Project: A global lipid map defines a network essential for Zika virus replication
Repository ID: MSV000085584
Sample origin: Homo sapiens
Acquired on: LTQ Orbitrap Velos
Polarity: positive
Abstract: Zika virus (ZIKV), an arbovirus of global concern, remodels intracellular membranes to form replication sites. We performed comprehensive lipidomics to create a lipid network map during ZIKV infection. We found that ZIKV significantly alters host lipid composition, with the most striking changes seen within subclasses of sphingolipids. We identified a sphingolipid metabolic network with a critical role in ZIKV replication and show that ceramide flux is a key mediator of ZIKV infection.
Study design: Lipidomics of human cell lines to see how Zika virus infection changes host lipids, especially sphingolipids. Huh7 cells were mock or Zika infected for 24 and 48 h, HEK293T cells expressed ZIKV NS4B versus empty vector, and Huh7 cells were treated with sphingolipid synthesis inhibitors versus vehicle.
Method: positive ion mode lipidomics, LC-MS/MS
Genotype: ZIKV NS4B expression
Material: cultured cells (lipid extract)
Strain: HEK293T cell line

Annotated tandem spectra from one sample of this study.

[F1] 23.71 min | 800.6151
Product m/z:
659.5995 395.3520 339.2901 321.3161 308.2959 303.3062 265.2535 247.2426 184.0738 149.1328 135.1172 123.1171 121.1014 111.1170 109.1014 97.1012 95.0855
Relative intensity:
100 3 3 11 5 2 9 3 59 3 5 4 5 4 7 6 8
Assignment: Composition C45H87NO8P+; not identified further. Class: Glycerophospholipids.
Annotated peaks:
  659.5995 C43H79O4+
  321.3161 C22H41O+
  308.2959 C20H38NO+
  265.2535 C18H33O+
  184.0738 C5H15NO4P+
  135.1172 C10H15+
  121.1014 C9H13+
  111.1170 C8H15+
  109.1014 C8H13+
  97.1012 C7H13+
  95.0855 C7H11+

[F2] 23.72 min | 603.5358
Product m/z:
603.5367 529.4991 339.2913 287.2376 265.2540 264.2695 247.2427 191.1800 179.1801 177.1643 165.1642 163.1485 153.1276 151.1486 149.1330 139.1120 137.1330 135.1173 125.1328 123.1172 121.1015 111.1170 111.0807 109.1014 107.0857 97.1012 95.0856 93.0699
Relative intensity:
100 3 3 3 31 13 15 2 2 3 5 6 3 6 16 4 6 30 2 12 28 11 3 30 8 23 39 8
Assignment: Ion C39H71O4+, likely [M+H-H2O]+ of C39H72O5; structure open. Class: Glycerolipids.
Annotated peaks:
  603.5367 C39H71O4+ precursor
  529.4991 C36H65O2+ (loss of C3H6O2)
  339.2913 C21H39O3+
  287.2376 C20H31O+
  265.2540 C18H33O+
  247.2427 C18H31+
  191.1800 C14H23+
  179.1801 C13H23+
  177.1643 C13H21+
  165.1642 C12H21+
  163.1485 C12H19+
  153.1276 C10H17O+
  151.1486 C11H19+
  149.1330 C11H17+
  139.1120 C9H15O+
  137.1330 C10H17+
  135.1173 C10H15+
  125.1328 C9H17+
  123.1172 C9H15+
  121.1015 C9H13+
  111.1170 C8H15+
  111.0807 C7H11O+
  109.1014 C8H13+
  107.0857 C8H11+
  97.1012 C7H13+
  95.0856 C7H11+
  93.0699 C7H9+

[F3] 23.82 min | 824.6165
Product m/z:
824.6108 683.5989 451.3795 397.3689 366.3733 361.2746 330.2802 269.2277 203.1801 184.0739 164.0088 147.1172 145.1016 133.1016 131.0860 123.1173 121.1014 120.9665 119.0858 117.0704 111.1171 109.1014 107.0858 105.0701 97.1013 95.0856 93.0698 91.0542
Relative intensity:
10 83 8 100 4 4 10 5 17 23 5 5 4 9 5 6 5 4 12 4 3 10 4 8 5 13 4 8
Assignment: Composition C47H87NO8P+; not identified further. Class: Glycerophospholipids.
Annotated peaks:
  824.6108 C47H87NO8P+ precursor
  683.5989 C45H79O4+
  451.3795 C28H51O4+
  397.3689 C25H49O3+
  366.3733 C24H48NO+
  361.2746 C23H37O3+
  330.2802 C22H36NO+
  269.2277 C20H29+
  203.1801 C15H23+
  184.0739 C5H15NO4P+
  147.1172 C11H15+
  133.1016 C10H13+
  131.0860 C10H11+
  123.1173 C9H15+
  121.1014 C9H13+
  119.0858 C9H11+
  117.0704 C9H9+
  109.1014 C8H13+
  107.0858 C8H11+
  105.0701 C8H9+
  97.1013 C7H13+
  95.0856 C7H11+
  93.0698 C7H9+
  91.0542 C7H7+

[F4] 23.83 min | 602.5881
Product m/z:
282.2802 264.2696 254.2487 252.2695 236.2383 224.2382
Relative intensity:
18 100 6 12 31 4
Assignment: Level 3: Cer 40:2;O2 | C40H77NO3 | [M+H-H2O]+.
Annotated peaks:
  282.2802 C18H36NO+
  264.2696 C18H34N+
  254.2487 C16H32NO+
  252.2695 C17H34N+
  236.2383 C16H30N+

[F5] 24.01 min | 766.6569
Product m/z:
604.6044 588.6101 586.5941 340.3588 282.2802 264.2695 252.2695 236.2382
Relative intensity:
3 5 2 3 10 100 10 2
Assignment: Ion C46H88NO7+, likely [M+H-H2O]+ of C46H89NO8; structure open. Class: Sphingolipids.
Annotated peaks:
  588.6101 C40H78NO+
  282.2802 C18H36NO+
  264.2695 C18H34N+
  252.2695 C17H34N+

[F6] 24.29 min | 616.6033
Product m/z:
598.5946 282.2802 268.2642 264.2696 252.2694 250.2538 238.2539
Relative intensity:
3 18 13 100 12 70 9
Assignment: ceramide; Cer 41:2;O2; C41H79NO3; [M+H-H2O]+.
Annotated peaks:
  282.2802 C18H36NO+
  268.2642 C17H34NO+
  264.2696 C18H34N+
  252.2694 C17H34N+
  250.2538 C17H32N+
  238.2539 C16H32N+

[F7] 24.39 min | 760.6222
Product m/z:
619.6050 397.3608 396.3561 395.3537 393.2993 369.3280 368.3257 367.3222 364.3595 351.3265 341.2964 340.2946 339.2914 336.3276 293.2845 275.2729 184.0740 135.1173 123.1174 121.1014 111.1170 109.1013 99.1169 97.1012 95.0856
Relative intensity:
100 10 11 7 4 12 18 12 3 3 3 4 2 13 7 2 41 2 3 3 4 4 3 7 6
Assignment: Composition C43H87NO7P+; not identified further. Class: Glycerophospholipids.
Annotated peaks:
  619.6050 C41H79O3+
  395.3537 C25H47O3+
  367.3222 C23H43O3+
  336.3276 C22H42NO+
  293.2845 C20H37O+
  184.0740 C5H15NO4P+
  111.1170 C8H15+
  97.1012 C7H13+
  95.0856 C7H11+

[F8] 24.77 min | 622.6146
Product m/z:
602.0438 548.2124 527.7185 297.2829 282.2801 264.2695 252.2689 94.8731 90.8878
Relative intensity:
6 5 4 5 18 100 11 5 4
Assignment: Fragments are those of a ceramide. Mass fits Cer 18:1;O2/22:0, C40H79NO3, as [M+H]+.
Annotated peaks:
  282.2801 C18H36NO+
  264.2695 C18H34N+
  252.2689 C17H34N+

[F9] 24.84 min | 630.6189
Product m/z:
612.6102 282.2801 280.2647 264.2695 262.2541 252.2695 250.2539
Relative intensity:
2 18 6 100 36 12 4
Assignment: Lipid: Cer 42:2;O2 (C42H81NO3, [M+H-H2O]+).
Annotated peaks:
  282.2801 C18H36NO+
  280.2647 C18H34NO+
  264.2695 C18H34N+
  262.2541 C18H32N+
  252.2695 C17H34N+
  250.2539 C17H32N+

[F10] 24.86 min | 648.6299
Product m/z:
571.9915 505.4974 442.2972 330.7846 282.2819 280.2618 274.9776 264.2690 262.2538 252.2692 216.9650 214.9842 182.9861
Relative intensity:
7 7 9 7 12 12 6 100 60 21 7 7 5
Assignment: ceramide; Cer 42:2;O2; C42H81NO3; [M+H]+.
Annotated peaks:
  264.2690 C18H34N+
  262.2538 C18H32N+
  252.2692 C17H34N+

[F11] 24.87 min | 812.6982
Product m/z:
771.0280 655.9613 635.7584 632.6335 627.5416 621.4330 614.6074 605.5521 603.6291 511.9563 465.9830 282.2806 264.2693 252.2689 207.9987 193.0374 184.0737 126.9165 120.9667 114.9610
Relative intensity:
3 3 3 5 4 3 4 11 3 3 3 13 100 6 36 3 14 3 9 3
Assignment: Level 3: HexCer 18:1;O2/24:0 | C48H93NO8 | [M+H]+.
Annotated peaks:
  632.6335 C42H82NO2+
  605.5521 C39H73O4+
  282.2806 C18H36NO+
  264.2693 C18H34N+
  252.2689 C17H34N+

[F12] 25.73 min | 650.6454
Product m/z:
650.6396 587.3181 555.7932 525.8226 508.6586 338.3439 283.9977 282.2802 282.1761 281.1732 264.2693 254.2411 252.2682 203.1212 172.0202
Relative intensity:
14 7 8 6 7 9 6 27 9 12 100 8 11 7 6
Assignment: Fragments are those of a ceramide. Mass fits Cer 18:1;O2/24:0, C42H83NO3, as [M+H]+.
Annotated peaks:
  650.6396 C42H84NO3+ precursor
  338.3439 C22H44NO+
  282.2802 C18H36NO+
  264.2693 C18H34N+
